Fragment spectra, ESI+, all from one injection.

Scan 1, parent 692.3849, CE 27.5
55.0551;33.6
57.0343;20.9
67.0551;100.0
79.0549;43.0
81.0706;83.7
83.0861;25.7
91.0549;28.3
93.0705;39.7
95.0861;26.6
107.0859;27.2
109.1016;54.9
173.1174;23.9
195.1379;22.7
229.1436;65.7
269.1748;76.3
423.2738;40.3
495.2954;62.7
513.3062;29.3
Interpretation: Likely formula C33H54O14 ([M+NH4]+, ion C33H58NO14+). Estimated probability 0.95.
Fragment ions: 55.0551 C4H7+; 57.0343 C3H5O+; 67.0551 C5H7+; 79.0549 C6H7+; 81.0706 C6H9+; 83.0861 C6H11+; 91.0549 C7H7+; 93.0705 C7H9+; 95.0861 C7H11+; 107.0859 C8H11+; 109.1016 C8H13+; 173.1174 C9H17O3+; 195.1379 C12H19O2+; 229.1436 C12H21O4+; 269.1748 C15H25O4+; 423.2738 C24H39O6+; 495.2954 C27H43O8+; 513.3062 C27H45O9+

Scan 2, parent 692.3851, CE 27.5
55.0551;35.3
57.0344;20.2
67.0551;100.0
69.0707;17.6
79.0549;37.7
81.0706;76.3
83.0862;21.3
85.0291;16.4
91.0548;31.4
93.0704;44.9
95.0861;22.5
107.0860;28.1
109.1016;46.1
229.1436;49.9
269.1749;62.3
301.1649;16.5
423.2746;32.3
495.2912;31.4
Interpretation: Likely formula C33H54O14 ([M+NH4]+, ion C33H58NO14+). Estimated probability 0.95.
Fragment ions: 55.0551 C4H7+; 57.0344 C3H5O+; 67.0551 C5H7+; 69.0707 C5H9+; 79.0549 C6H7+; 81.0706 C6H9+; 83.0862 C6H11+; 85.0291 C4H5O2+; 91.0548 C7H7+; 93.0704 C7H9+; 95.0861 C7H11+; 107.0860 C8H11+; 109.1016 C8H13+; 229.1436 C12H21O4+; 269.1749 C15H25O4+; 301.1649 C15H25O6+; 423.2746 C24H39O6+

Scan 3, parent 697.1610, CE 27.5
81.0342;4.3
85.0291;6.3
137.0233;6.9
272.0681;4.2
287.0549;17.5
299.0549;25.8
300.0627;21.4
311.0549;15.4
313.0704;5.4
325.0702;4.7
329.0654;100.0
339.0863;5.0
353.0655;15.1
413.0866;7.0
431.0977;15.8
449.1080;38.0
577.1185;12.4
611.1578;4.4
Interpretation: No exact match. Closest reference: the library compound, O=c1cc(-c2ccc(O)c(O)c2)oc2c(C3OC(CO)C(O)C(O)C3OC3OC(CO)C(O)C(O)C3O)c(O)cc(O)c12 ([M+H]+ 611.1607), shifted by +86.0004 (+C3H2O3). (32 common, 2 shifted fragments) That gives C30H32O19 ([M+H]+). The formula is firmer than the structure.
Fragment ions: 85.0291 C4H5O2+; 137.0233 C7H5O3+; 287.0549 C15H11O6+; 299.0549 C16H11O6+; 300.0627 C16H12O6+•; 311.0549 C17H11O6+; 313.0704 C17H13O6+; 329.0654 C17H13O7+; 339.0863 C19H15O6+; 353.0655 C19H13O7+; 413.0866 C21H17O9+; 431.0977 C21H19O10+; 449.1080 C21H21O11+; 577.1185 C26H25O15+

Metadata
Source given for the study: Artocarpus heterophyllus
Mass spectrometer: Q Exactive
Data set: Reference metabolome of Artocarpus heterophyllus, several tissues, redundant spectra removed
